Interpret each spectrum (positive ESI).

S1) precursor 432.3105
{"peak_mz": [76.0392, 81.0698, 95.0855, 107.0855, 121.1011, 147.1169, 158.0812, 161.1325, 175.1481, 201.1635, 215.1795, 321.2580, 339.2684, 414.3002], "abundance": [63, 22, 23, 28, 22, 23, 37, 25, 25, 31, 28, 43, 61, 100], "ion": ["C2H6NO2+", "C6H9+", "C7H11+", "C8H11+", "C9H13+", "C11H15+", "C7H12NO3+ (piece *C(C)CCC(=O)NCC(=O)O)", "C12H17+", "C13H19+", "C15H21+", "C16H23+", "C24H33+", "C24H35O+", "C26H40NO3+"]}
ID: Level 2: Glycoursodeoxycholic acid | C26H43NO5 | [M+H-H2O]+ | CC12CCC3C(C(O)CC4CC(O)CCC43C)C1CCC2C(C)CCC(=O)NCC(=O)O. Retention 3.5 min.

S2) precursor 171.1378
{"peak_mz": [55.0545, 69.0699, 72.0444, 83.0855, 86.0964, 89.0709, 95.0856, 97.0077, 97.0649, 126.0912, 135.1167, 148.0186, 153.1275, 171.1371], "abundance": [31, 100, 25, 36, 22, 28, 17, 26, 24, 19, 26, 29, 27, 19], "ion": ["C4H7+", "C5H9+", "", "C6H11+", "", "", "C7H11+", "", "C6H9O+", "", "C10H15+", "", "C10H17O+", "C10H19O2+ (precursor)"]}
ID: Formula only (level 4): ion C10H19O2+; adduct uncertain. Retention 3.5 min.

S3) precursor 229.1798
{"peak_mz": [55.0545, 67.0543, 69.0699, 71.0491, 81.0698, 83.0855, 95.0856, 97.1013, 109.1011, 123.1166, 135.1167, 165.1638, 175.1480, 229.1793], "abundance": [17, 28, 33, 17, 56, 56, 100, 16, 76, 17, 16, 30, 25, 58], "ion": ["C4H7+", "C5H7+", "C5H9+", "C4H7O+", "C6H9+", "C6H11+", "C7H11+", "C7H13+", "C8H13+", "C9H15+", "C10H15+", "C12H21+", "C13H19+", "C13H25O3+ (precursor)"]}
ID: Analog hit: Dodecanedioic acid | O=C(O)CCCCCCCCCCC(=O)O | [M+H-H2O]+ | delta +16.0313 | +CH4. That gives C13H25O3+. Treat the relationship as a lead only. Retention 3.6 min.

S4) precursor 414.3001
{"peak_mz": [76.0392, 81.0698, 95.0855, 107.0855, 109.1011, 119.0854, 121.1011, 133.1011, 135.1166, 158.0812, 215.1795, 321.2578, 339.2684, 414.3000], "abundance": [61, 28, 27, 30, 24, 27, 24, 23, 26, 25, 33, 47, 69, 100], "ion": ["C2H6NO2+", "C6H9+", "C7H11+", "C8H11+", "C8H13+", "C9H11+", "C9H13+", "C10H13+", "C10H15+", "C7H12NO3+", "C16H23+", "C24H33+", "C24H35O+", "C26H40NO3+ (precursor)"]}
ID: The ion is C26H40NO3+. Class: Steroids and steroid derivatives. Retention 3.6 min.

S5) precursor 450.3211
{"peak_mz": [76.0393, 81.0699, 95.0856, 107.0854, 109.1011, 119.0855, 135.1168, 147.1171, 158.0813, 161.1323, 215.1795, 321.2581, 339.2682, 414.3003], "abundance": [34, 11, 13, 16, 11, 11, 15, 12, 14, 12, 19, 32, 43, 100], "ion": ["C2H6NO2+", "C6H9+", "C7H11+", "C8H11+", "C8H13+", "C9H11+", "C10H15+", "C11H15+", "C7H12NO3+", "C12H17+", "C16H23+", "C24H33+", "C24H35O+", "C26H40NO3+"]}
ID: Glycoursodeoxycholic acid, CC(CCC(=O)NCC(=O)O)C1CCC2C3C(O)CC4CC(O)CCC4(C)C3CCC12C or a close isomer (C26H43NO5, [M+H]+). Class: Steroids and steroid derivatives. Retention 3.6 min.
Chance of each structure for C26H43NO5 [M+H]+: glycodeoxycholic acid, CC(CCC(=O)NCC(=O)O)C1CCC2C3CCC4CC(O)CCC4(C)C3CC(O)C12C, p=30%; Glycoursodeoxycholic acid, CC(CCC(=O)NCC(=O)O)C1CCC2C3C(O)CC4CC(O)CCC4(C)C3CCC12C, p=11%; none of these, p=59%

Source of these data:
Source: Bacillus stratosphericus
Instrument: Q Exactive Plus
Preparation in this study: Bacterial cultures extracted with ethyl acetate; Q Exactive Plus, electrospray positive mode.
Extract: ethyl acetate
Material: bacterial culture extract from marine coral isolate
Method: Q Exactive Plus, positive ESI
Dataset: 18 Bacterial Strains 03092020
Keywords: marine, bacteria
